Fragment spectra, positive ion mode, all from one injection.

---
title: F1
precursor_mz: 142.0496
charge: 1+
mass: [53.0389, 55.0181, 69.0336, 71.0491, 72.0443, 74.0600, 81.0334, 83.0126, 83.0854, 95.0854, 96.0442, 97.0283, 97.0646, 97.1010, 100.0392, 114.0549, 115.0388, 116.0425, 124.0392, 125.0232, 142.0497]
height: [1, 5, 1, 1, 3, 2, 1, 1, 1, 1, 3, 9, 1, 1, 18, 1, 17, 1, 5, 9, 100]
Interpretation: Peaks explained: 125.0232 C6H5O3+, 124.0392 C6H6NO2+, 115.0388 C5H7O3+, 100.0392 C4H6NO2+, 97.0283 C5H5O2+, 55.0181 C3H3O+. Likely formula C6H7NO3 ([M+H]+, ion C6H8NO3+). Estimated probability 0.86. It comes off at 235 s.
Possible structures for C6H7NO3 [M+H]+ (probability): 0.06 azepane-2,4,5-trione, O=C1CC(=O)C(=O)CCN1; 0.04 4-acetyl-3-hydroxy-1,2-dihydropyrrol-5-one, CC(=O)C1=C(O)CNC1=O; 0.03 4-hydroxy-6-oxo-2,3-dihydro-1H-pyridine-5-carbaldehyde, O=CC1=C(O)CCNC1=O; 0.03 3-acetyl-4-hydroxy-1,2-dihydropyrrol-5-one, CC(=O)C1=C(O)C(=O)NC1; 0.84 other

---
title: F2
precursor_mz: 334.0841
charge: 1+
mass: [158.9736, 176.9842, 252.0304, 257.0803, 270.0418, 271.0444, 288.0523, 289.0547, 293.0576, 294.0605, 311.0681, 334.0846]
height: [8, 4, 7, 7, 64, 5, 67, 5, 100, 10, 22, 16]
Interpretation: No confident match or formula. It comes off at 236 s.

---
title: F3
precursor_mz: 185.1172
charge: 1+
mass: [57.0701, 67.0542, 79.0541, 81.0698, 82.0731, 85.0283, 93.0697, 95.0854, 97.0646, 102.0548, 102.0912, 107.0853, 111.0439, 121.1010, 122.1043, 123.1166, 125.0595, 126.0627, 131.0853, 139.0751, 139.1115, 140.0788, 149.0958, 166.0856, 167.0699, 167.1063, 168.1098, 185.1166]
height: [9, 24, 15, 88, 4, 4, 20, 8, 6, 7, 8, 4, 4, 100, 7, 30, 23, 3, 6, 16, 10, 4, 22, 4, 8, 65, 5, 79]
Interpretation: Fragments: 167.1063 C10H15O2+, 123.1166 C9H15+, 81.0698 C6H9+, 67.0542 C5H7+. Likely formula C10H16O3 ([M+H]+, ion C10H17O3+). Estimated probability 0.94. It comes off at 239 s.

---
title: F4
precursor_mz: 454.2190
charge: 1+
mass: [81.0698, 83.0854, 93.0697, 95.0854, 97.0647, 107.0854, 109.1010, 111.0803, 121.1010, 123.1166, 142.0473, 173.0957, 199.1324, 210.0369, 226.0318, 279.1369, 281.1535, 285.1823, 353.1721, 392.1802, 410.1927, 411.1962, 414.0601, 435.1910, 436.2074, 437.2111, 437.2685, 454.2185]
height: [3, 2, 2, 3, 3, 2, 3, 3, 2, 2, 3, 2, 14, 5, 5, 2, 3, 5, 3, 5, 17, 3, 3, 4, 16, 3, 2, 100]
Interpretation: Main product ions: 436.2074 C24H31NNaO5+, 410.1927 C22H29NNaO5+, 285.1823 C17H26NaO2+, 226.0318 C7H9NNaO6+, 210.0369 C7H9NNaO5+, 199.1324 C11H19O3+. Likely formula C24H33NO6 ([M+Na]+, ion C24H33NNaO6+). Estimated probability 0.95. It comes off at 268 s.

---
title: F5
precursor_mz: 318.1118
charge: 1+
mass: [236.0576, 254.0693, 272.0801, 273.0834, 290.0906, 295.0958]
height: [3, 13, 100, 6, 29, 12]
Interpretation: Not annotated. It comes off at 237 s.

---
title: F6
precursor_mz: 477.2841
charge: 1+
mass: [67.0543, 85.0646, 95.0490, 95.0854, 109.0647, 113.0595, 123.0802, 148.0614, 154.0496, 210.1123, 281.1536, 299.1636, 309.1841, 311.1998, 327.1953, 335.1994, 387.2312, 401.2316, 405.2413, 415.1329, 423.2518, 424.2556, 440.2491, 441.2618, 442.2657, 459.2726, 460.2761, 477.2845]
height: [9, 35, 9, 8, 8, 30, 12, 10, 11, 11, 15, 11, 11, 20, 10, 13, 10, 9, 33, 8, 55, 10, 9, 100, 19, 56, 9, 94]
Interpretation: Main product ions: 459.2726 C27H39O6+, 441.2618 C27H37O5+. Composition C27H41O7+; not identified further. Estimated probability 1.00. It comes off at 245 s.

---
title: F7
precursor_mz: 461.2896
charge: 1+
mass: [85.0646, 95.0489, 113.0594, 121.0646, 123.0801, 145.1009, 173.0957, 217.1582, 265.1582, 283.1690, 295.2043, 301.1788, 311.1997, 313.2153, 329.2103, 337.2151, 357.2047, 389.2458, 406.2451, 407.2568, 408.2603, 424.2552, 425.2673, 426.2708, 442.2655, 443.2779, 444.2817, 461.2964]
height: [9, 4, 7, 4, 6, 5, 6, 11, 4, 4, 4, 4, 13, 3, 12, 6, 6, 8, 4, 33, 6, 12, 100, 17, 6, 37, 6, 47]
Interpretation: Assigned ions: 443.2779 C27H39O5+, 425.2673 C27H37O4+. Composition C27H41O6+; not identified further. Class: Steroids and steroid derivatives. Estimated probability 0.98. It comes off at 235 s.

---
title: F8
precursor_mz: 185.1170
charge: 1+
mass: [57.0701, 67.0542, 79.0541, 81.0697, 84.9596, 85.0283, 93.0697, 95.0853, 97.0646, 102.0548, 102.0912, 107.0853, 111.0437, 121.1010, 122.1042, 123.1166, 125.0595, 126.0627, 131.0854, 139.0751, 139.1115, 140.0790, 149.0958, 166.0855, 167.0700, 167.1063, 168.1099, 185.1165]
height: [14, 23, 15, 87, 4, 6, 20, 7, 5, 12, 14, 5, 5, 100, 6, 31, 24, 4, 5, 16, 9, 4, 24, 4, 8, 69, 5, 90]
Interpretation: Fragments: 167.1063 C10H15O2+, 125.0595 C7H9O2+, 123.1166 C9H15+, 81.0697 C6H9+. Likely formula C10H16O3 ([M+H]+, ion C10H17O3+). Estimated probability 0.94. It comes off at 260 s.

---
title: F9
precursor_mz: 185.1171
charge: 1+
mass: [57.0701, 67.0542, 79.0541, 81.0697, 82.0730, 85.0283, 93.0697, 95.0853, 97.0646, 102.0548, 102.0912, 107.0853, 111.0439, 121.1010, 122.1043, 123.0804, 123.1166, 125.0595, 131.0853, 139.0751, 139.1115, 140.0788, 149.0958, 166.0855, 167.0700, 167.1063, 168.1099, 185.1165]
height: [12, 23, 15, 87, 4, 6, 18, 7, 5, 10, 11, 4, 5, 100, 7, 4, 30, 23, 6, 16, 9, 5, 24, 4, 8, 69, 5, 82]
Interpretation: Peaks explained: 167.1063 C10H15O2+, 149.0958 C10H13O+, 125.0595 C7H9O2+, 123.1166 C9H15+, 81.0697 C6H9+, 67.0542 C5H7+. Likely formula C10H16O3 ([M+H]+, ion C10H17O3+). Estimated probability 0.94. It comes off at 249 s.

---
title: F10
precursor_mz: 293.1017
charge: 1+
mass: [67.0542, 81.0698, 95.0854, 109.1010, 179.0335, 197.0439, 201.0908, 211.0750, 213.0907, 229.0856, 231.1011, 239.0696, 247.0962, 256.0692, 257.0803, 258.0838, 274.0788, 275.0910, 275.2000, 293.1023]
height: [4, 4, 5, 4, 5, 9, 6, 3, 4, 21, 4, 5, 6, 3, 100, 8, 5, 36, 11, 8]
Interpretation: Fragment formulas: 275.0910 C15H15O5+, 257.0803 C15H13O4+, 247.0962 C14H15O4+, 229.0856 C14H13O3+. Tentative: Altenuene (C15H16O6, [M+H]+), C1(O)CC2(C)OC(=O)c3c(O)cc(OC)cc3C2=CC1O, or a close isomer. It comes off at 259 s.

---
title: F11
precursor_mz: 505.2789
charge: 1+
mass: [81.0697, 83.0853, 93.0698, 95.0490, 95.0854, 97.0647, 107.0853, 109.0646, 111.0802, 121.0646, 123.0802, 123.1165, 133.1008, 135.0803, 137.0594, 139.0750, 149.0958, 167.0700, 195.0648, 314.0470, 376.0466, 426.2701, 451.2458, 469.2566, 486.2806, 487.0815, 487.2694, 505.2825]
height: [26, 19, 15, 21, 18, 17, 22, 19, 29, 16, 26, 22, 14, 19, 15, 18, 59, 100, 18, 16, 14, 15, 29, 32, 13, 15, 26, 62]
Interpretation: No confident match or formula. It comes off at 263 s.

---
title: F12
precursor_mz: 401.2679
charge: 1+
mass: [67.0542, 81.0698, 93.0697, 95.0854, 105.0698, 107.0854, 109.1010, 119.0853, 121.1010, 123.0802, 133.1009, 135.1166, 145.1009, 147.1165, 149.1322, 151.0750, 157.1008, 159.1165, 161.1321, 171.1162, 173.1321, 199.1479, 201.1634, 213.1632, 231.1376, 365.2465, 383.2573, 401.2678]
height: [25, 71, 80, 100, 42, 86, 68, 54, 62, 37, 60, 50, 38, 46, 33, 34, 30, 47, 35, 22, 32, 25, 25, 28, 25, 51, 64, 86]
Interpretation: Main product ions: 107.0854 C8H11+, 95.0854 C7H11+, 93.0697 C7H9+. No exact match. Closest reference: terpestacin, CC1=CCC2(C)C(=O)C(O)=C(C(C)CO)C2CC=C(C)C(O)CCC(C)=CCC1 ([M+H-H2O]+ 385.2737), shifted by +15.9949 (+O). That gives C25H37O4+. Reads as an extra oxygen (hydroxylated or oxidized form). The scaffold is a hypothesis. It comes off at 242 s.

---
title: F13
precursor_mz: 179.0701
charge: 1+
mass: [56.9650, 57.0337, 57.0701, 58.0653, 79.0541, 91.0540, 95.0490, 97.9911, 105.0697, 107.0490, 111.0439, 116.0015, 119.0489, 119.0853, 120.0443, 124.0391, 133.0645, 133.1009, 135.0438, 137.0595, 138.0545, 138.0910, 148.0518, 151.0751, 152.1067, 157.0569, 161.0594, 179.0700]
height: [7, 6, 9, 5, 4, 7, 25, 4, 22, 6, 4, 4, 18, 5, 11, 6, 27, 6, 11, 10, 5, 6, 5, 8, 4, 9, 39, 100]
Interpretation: Main product ions: 161.0594 C10H9O2+, 133.0645 C9H9O+, 95.0490 C6H7O+. Composition C10H11O3+; not identified further. Estimated probability 1.00. It comes off at 255 s.

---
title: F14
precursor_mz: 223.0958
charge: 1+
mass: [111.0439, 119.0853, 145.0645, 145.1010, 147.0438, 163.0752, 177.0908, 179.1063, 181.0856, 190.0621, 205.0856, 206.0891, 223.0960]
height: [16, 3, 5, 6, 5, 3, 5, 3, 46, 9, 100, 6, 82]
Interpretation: Assigned ions: 205.0856 C12H13O3+, 181.0856 C10H13O3+, 111.0439 C6H7O2+. Likely formula C12H14O4 ([M+H]+, ion C12H15O4+). Estimated probability 0.99. It comes off at 243 s.

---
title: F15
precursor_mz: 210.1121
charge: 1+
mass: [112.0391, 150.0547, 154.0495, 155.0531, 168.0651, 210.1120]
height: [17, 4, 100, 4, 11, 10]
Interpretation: Fragment formulas: 168.0651 C8H10NO3+, 154.0495 C7H8NO3+, 112.0391 C5H6NO2+. Composition C11H16NO3+; not identified further. Estimated probability 1.00. It comes off at 245 s.

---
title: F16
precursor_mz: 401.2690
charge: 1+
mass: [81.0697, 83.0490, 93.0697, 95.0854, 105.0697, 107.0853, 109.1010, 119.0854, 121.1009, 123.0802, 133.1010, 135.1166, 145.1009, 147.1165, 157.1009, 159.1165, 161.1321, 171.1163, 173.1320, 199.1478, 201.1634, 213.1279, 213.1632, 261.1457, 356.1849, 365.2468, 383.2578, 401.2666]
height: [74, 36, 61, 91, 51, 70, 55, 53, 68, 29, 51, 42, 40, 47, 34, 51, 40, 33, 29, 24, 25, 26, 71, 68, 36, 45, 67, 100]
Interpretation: Main product ions: 95.0854 C7H11+, 81.0697 C6H9+. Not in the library, but it fragments like a known compound (COC(=O)C1(C)CCC2(C)CCC3(C)C(=C2C1)CC(=O)C1C2(C)CCC(O)C(C)(C)C2CCC13C) offset by -84.0939 = -C6H12. That gives C25H36O4 ([M+H]+). The formula is firmer than the structure. It comes off at 264 s.

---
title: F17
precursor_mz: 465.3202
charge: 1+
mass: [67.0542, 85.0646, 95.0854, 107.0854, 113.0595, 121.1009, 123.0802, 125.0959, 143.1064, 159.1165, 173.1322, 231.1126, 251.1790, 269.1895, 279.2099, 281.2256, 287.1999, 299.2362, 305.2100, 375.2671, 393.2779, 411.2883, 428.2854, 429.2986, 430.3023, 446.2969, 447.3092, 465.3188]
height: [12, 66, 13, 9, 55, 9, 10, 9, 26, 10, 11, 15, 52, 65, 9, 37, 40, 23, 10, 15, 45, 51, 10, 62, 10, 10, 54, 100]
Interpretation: Peaks explained: 429.2986 C27H41O4+, 113.0595 C6H9O2+, 85.0646 C5H9O+. Composition C27H45O6+; not identified further. Estimated probability 0.99. It comes off at 266 s.

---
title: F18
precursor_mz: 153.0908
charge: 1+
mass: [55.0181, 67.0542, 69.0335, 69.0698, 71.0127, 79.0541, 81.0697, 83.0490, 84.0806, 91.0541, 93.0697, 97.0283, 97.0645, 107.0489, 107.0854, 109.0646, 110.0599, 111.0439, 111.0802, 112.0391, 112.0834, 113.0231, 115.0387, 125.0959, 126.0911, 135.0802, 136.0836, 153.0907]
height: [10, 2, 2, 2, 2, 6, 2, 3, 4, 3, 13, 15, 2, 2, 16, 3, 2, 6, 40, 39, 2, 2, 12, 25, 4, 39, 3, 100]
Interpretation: Fragments: 135.0802 C9H11O+, 125.0959 C8H13O+, 111.0802 C7H11O+, 107.0854 C8H11+, 97.0283 C5H5O2+, 93.0697 C7H9+. Composition C9H13O2+; not identified further. Estimated probability 1.00. It comes off at 236 s.

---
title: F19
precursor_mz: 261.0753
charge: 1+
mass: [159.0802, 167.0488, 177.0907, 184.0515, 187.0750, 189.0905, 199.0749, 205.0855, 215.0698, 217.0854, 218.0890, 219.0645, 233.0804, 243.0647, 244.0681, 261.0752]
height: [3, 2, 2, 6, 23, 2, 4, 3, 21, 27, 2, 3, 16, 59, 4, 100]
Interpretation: Main product ions: 243.0647 C14H11O4+, 217.0854 C13H13O3+, 187.0750 C12H11O2+. Composition C14H13O5+; not identified further. Estimated probability 1.00. It comes off at 253 s.

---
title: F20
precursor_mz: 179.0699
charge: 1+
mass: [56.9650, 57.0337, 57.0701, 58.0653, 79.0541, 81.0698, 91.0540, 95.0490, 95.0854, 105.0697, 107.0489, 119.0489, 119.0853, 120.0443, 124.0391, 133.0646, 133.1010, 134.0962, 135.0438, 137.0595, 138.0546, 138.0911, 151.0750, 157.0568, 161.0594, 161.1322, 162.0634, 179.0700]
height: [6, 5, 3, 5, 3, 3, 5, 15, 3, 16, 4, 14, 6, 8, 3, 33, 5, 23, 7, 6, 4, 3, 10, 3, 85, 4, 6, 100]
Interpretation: Likely formula C10H10O3 ([M+H]+, ion C10H11O3+). Estimated probability 0.87. It comes off at 268 s.

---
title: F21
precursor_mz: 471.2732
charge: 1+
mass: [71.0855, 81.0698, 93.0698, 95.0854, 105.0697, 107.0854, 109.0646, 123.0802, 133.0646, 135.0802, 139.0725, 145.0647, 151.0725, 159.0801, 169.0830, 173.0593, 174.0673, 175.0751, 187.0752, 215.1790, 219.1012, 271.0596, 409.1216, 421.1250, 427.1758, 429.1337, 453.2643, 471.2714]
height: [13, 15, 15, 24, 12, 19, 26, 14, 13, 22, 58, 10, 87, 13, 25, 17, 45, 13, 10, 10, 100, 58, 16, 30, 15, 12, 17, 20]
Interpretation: Fragments: 271.0596 C15H11O5+, 219.1012 C13H15O3+. Composition C28H39O6+; not identified further. Estimated probability 0.97. It comes off at 236 s.
Possible structures for C28H38O6 [M+H]+ (probability): 0.15 CC1=C(C)C(=O)OC(C(C)(O)C2CCC3C4C(O)C=C5C(O)C=CC(=O)C5(C)C4CCC32C)C1; 0.85 other

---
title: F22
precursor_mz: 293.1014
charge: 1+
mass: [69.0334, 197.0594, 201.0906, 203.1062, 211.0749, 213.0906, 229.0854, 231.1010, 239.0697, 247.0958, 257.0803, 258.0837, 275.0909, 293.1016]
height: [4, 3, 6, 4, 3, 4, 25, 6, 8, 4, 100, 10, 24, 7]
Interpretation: Neutral losses: H2O (water) to 275.0909, H4O2 (two waters) to 257.0803. Altenuene, C15H16O6, [M+H]+, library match (level 2). SMILES COc1cc(O)c2c(c1)C1=CC(O)C(O)CC1(C)OC2=O. It comes off at 240 s.

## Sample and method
Organism or sample type: Alternaria
MS platform: Q Exactive
Sample: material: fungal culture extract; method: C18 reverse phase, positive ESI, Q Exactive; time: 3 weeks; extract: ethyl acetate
Title: Chemical and Genetic Fungal Diversity
